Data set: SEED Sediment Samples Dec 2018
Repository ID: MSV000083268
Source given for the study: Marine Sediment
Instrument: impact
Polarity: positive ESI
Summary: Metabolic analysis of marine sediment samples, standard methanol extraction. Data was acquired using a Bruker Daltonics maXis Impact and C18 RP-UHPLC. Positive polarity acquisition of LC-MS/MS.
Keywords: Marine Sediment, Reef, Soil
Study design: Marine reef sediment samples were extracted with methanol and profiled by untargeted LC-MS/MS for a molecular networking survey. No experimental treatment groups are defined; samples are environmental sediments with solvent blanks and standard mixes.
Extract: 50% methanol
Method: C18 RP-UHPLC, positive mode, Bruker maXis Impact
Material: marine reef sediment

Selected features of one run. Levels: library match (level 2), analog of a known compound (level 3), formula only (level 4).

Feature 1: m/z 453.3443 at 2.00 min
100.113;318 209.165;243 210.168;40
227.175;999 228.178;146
The ion is C24H45N4O4+. Estimated probability 0.91.
Annotated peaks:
  100.113 = C6H14N+
  209.165 = C12H21N2O+
  227.175 = C12H23N2O2+

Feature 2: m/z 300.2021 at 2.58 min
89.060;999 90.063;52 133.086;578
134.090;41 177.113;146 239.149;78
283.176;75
Hexaethylene glycol, OCCOCCOCCOCCOCCOCCO; C12H26O7, [M+NH4]+. No standard was run. Likely class: Organooxygen compounds. Estimated probability 0.93.
Ranked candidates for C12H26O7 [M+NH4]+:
  Hexaethylene glycol, OCCOCCOCCOCCOCCOCCO 0.93
  none of these 0.07
Annotated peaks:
  89.060 = C4H9O2+ (*CCOCCO)
  133.086 = C6H13O3+ (*CCOCCOCCO)
  239.149 = C10H23O6+ (*OCCOCCOCCOCCOCCO)
  283.176 = C12H27O7+

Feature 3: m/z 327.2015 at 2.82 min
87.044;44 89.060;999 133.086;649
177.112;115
heptaethylene glycol, OCCOCCOCCOCCOCCOCCOCCO; C14H30O8, [M+H]+. No standard was run. Likely class: Organooxygen compounds. Estimated probability 0.98.
Ranked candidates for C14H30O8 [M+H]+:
  heptaethylene glycol, OCCOCCOCCOCCOCCOCCOCCO 0.98
  none of these 0.02
Annotated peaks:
  87.044 = C4H7O2+
  89.060 = C4H9O2+ (*CCOCCO)
  133.086 = C6H13O3+ (*CCOCCOCCO)
  177.112 = C8H17O4+ (*CCOCCOCCOCCO)

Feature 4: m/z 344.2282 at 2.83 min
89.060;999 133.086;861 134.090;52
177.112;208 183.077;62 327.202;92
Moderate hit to heptaethylene glycol, OCCOCCOCCOCCOCCOCCOCCO; C14H30O8 as [M+NH4]+. The formula is firmer than the structure.
Annotated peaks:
  89.060 = C4H9O2+
  133.086 = C6H13O3+

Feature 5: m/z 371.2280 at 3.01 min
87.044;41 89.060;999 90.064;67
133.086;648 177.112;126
Octaethylene glycol, OCCOCCOCCOCCOCCOCCOCCOCCO; C16H34O9, [M+H]+. No standard was run. Likely class: Organooxygen compounds. Estimated probability 0.92.
Ranked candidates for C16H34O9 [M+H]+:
  Octaethylene glycol, OCCOCCOCCOCCOCCOCCOCCOCCO 0.92
  none of these 0.08
Annotated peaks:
  87.044 = C4H7O2+
  89.060 = C4H9O2+ (*CCOCCO)
  133.086 = C6H13O3+ (*CCOCCOCCO)
  177.112 = C8H17O4+ (*CCOCCOCCOCCO)

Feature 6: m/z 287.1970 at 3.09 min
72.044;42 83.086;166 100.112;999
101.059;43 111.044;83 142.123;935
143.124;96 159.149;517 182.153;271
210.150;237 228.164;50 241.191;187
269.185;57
C14H27N2O4+; most likely C14H26N2O4 as [M+H]+. No structure assigned. Likely class: Fatty Acyls. Estimated probability 1.00.
Ranked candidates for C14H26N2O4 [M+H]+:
  CC(=O)NCCCCCCNC(=O)CCCCC(=O)O (in silico) 0.23
  none of these 0.77
Annotated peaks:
  72.044 = C3H6NO+
  83.086 = C6H11+
  100.112 = C6H14N+
  101.059 = C5H9O2+
  111.044 = C6H7O2+
  142.123 = C8H16NO+
  159.149 = C8H19N2O+
  182.153 = C11H20NO+
  241.191 = C13H25N2O2+
  269.185 = C14H25N2O3+

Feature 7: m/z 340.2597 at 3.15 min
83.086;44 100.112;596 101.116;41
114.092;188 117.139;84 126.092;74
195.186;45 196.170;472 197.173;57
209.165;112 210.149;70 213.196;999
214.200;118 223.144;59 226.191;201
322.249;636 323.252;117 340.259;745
C18H34N3O3+; most likely C18H33N3O3 as [M+H]+. No structure assigned. Estimated probability 0.89.
Ranked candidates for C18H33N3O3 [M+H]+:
  O=C1CCCCCNC(=O)CCCCC(=O)NCCCCCCN1 (in silico) 0.17
  O=C1CCCCCNC(=O)CCCCCNC(=O)CCCCCN1 0.12
  none of these 0.71
Annotated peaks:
  83.086 = C6H11+
  100.112 = C6H14N+
  114.092 = C6H12NO+
  117.139 = C6H17N2+
  126.092 = C7H12NO+
  195.186 = C12H23N2+
  196.170 = C12H22NO+
  209.165 = C12H21N2O+
  210.149 = C12H20NO2+
  213.196 = C12H25N2O+
  223.144 = C12H19N2O2+
  226.191 = C12H24N3O+
  322.249 = C18H32N3O2+
  340.259 = C18H34N3O3+ precursor

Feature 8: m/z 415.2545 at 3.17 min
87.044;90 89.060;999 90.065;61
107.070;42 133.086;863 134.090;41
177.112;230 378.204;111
Nonaethylene glycol, OCCOCCOCCOCCOCCOCCOCCOCCOCCO; C18H38O10, [M+H]+. No standard was run. Likely class: Organooxygen compounds. Estimated probability 0.92.
Ranked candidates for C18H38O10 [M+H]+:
  Nonaethylene glycol, OCCOCCOCCOCCOCCOCCOCCOCCOCCO 0.92
  none of these 0.08
Annotated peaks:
  87.044 = C4H7O2+
  89.060 = C4H9O2+ (*CCOCCO)
  107.070 = C4H11O3+ (*OCCOCCO)
  133.086 = C6H13O3+ (*CCOCCOCCO)
  177.112 = C8H17O4+ (*CCOCCOCCOCCO)

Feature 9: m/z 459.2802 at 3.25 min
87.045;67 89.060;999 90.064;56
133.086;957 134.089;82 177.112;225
decaethylene glycol, OCCOCCOCCOCCOCCOCCOCCOCCOCCOCCO; C20H42O11, [M+H]+. No standard was run. Estimated probability 0.91.
Ranked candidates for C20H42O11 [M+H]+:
  decaethylene glycol, OCCOCCOCCOCCOCCOCCOCCOCCOCCOCCO 0.91
  none of these 0.09
Annotated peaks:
  87.045 = C4H7O2+
  89.060 = C4H9O2+ (*CCOCCO)
  133.086 = C6H13O3+ (*CCOCCOCCO)
  177.112 = C8H17O4+ (*CCOCCOCCOCCO)

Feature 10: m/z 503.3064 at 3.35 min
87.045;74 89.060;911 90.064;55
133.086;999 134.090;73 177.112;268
Level 2: undecaethylene glycol | C22H46O12 | [M+H]+ | OCCOCCOCCOCCOCCOCCOCCOCCOCCOCCOCCO.
Annotated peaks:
  87.045 = C4H7O2+
  89.060 = C4H9O2+ (*CCOCCO)
  133.086 = C6H13O3+ (*CCOCCOCCO)
  177.112 = C8H17O4+ (*CCOCCOCCOCCO)

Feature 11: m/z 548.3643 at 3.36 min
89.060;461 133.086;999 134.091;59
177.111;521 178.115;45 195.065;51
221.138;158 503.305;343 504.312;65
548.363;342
C24H54NO12+; most likely C24H50O12 as [M+NH4]+. No structure assigned. Estimated probability 0.90.
Ranked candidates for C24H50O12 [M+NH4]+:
  CCOCCOCCOCCOCCOCCOCCOCCOCCOCCOCCOCCO (in silico) 0.13
  none of these 0.87
Annotated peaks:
  89.060 = C4H9O2+
  133.086 = C6H13O3+
  177.111 = C8H17O4+
  195.065 = C10H11O4+
  221.138 = C10H21O5+
  503.305 = C22H47O12+
  548.363 = C24H54NO12+ precursor

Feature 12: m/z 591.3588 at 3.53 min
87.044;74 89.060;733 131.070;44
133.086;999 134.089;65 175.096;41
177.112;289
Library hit: HO-PEG13-OH; C26H54O14; [M+H]+; C(COCCOCCOCCOCCOCCOCCO)OCCOCCOCCOCCOCCOCCO.
Annotated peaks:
  87.044 = C4H7O2+
  89.060 = C4H9O2+ (*CCOCCO)
  131.070 = C6H11O3+
  133.086 = C6H13O3+ (*CCOCCOCCO)
  175.096 = C8H15O4+
  177.112 = C8H17O4+ (*CCOCCOCCOCCO)

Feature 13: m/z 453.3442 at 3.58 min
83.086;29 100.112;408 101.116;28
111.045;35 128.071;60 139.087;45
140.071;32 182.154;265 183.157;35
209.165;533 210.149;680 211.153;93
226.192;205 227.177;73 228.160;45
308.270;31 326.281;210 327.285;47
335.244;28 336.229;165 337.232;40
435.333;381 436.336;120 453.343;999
The ion is C24H45N4O4+. Likely class: Lactams. Estimated probability 1.00.
Annotated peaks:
  83.086 = C6H11+
  100.112 = C6H14N+
  111.045 = C6H7O2+
  128.071 = C6H10NO2+
  139.087 = C7H11N2O+
  140.071 = C7H10NO2+
  182.154 = C11H20NO+
  209.165 = C12H21N2O+
  210.149 = C12H20NO2+
  226.192 = C12H24N3O+
  308.270 = C18H34N3O+
  326.281 = C18H36N3O2+
  335.244 = C18H31N4O2+
  336.229 = C18H30N3O3+
  435.333 = C24H43N4O3+
  453.343 = C24H45N4O4+ precursor

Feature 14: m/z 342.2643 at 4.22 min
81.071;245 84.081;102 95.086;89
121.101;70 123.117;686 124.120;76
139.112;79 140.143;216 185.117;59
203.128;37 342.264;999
The ion is C19H36NO4+. Estimated probability 1.00.
Annotated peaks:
  81.071 = C6H9+
  84.081 = C5H10N+
  95.086 = C7H11+
  121.101 = C9H13+
  123.117 = C9H15+
  139.112 = C9H15O+
  140.143 = C9H18N+
  185.117 = C10H17O3+
  203.128 = C10H19O4+
  342.264 = C19H36NO4+ precursor

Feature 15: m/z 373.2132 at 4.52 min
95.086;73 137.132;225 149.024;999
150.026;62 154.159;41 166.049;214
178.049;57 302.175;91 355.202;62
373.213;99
C21H29N2O4+; most likely C21H28N2O4 as [M+H]+. No structure assigned. Likely class: Benzene and substituted derivatives. Estimated probability 0.96.
Annotated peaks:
  95.086 = C7H11+
  137.132 = C10H17+
  149.024 = C8H5O3+
  154.159 = C10H20N+
  166.049 = C8H8NO3+
  178.049 = C9H8NO3+
  302.175 = C18H24NO3+
  355.202 = C21H27N2O3+
  373.213 = C21H29N2O4+ precursor

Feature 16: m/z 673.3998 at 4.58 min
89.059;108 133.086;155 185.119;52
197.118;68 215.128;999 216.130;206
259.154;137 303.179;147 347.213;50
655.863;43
C31H61O15+; most likely C31H60O15 as [M+H]+. No structure assigned. Estimated probability 0.94.
Ranked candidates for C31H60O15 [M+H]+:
  O=C(O)CCCCCCCC(=O)OCCOCCOCCOCCOCCOCCOCCOCCOCCOCCOCCO (in silico) 0.18
  none of these 0.82
Annotated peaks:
  89.059 = C4H9O2+
  133.086 = C6H13O3+
  215.128 = C11H19O4+
  259.154 = C13H23O5+
  303.179 = C15H27O6+

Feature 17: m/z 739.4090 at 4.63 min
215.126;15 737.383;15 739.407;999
C33H64NaO16+; most likely C33H64O16 as [M+Na]+. No structure assigned. Another ion of the same compound would help confirm this. Estimated probability 0.92.
Annotated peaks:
  215.126 = C9H20NaO4+
  739.407 = C33H64NaO16+ precursor

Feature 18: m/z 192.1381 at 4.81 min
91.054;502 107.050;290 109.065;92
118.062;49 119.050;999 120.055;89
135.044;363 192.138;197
The ion is C12H18NO+. Likely class: Benzene and substituted derivatives. Estimated probability 1.00.
Annotated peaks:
  91.054 = C7H7+
  107.050 = C7H7O+
  109.065 = C7H9O+
  119.050 = C8H7O+
  192.138 = C12H18NO+ precursor

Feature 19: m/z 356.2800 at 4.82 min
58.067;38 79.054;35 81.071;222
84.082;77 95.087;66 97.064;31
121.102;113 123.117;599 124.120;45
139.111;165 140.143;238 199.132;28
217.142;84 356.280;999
C20H38NO4+; most likely C20H37NO4 as [M+H]+. No structure assigned. Estimated probability 0.97.
Ranked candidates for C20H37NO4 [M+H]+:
  COC(=O)CCCCCCCCC(=O)OC1CC(C)(C)NC(C)(C)C1 (in silico) 0.20
  none of these 0.80
Annotated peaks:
  79.054 = C6H7+
  97.064 = C6H9O+
  121.102 = C9H13+
  123.117 = C9H15+
  139.111 = C9H15O+
  140.143 = C9H18N+
  199.132 = C11H19O3+
  356.280 = C20H38NO4+ precursor

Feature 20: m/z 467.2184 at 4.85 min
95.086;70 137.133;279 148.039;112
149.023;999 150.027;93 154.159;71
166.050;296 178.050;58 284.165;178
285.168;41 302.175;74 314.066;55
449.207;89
C26H31N2O6+; most likely C26H30N2O6 as [M+H]+. No structure assigned. Estimated probability 0.93.
Annotated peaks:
  95.086 = C7H11+
  137.133 = C10H17+
  148.039 = C8H6NO2+
  149.023 = C8H5O3+
  154.159 = C10H20N+
  166.050 = C8H8NO3+
  178.050 = C9H8NO3+
  284.165 = C18H22NO2+
  302.175 = C18H24NO3+
  314.066 = C16H12NO6+
  449.207 = C26H29N2O5+

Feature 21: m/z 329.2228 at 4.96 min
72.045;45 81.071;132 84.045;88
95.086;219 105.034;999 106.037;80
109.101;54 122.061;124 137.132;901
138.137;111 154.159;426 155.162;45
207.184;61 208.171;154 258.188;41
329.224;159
C20H29N2O2+; most likely C20H28N2O2 as [M+H]+. No structure assigned. Estimated probability 0.96.
Ranked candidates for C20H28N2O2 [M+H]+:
  C=CC(=O)NC1CC(C)(C)CC(C)(CNC(=O)c2ccccc2)C1 (in silico) 0.17
  none of these 0.83
Annotated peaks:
  72.045 = C3H6NO+
  84.045 = C4H6NO+
  95.086 = C7H11+
  105.034 = C7H5O+
  109.101 = C8H13+
  122.061 = C7H8NO+
  137.132 = C10H17+
  154.159 = C10H20N+
  329.224 = C20H29N2O2+ precursor

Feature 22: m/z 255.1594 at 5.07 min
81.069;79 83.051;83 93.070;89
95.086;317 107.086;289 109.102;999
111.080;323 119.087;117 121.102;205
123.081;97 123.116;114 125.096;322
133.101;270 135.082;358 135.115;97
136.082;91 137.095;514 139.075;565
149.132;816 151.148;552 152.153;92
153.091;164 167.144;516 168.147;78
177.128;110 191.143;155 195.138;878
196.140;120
The ion is C14H23O4+. Estimated probability 1.00.
Annotated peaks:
  81.069 = C6H9+
  93.070 = C7H9+
  95.086 = C7H11+
  107.086 = C8H11+
  109.102 = C8H13+
  111.080 = C7H11O+
  121.102 = C9H13+
  123.081 = C8H11O+
  123.116 = C9H15+
  125.096 = C8H13O+
  133.101 = C10H13+
  137.095 = C9H13O+
  139.075 = C8H11O2+
  149.132 = C11H17+
  151.148 = C11H19+
  153.091 = C9H13O2+
  191.143 = C13H19O+
  195.138 = C12H19O2+
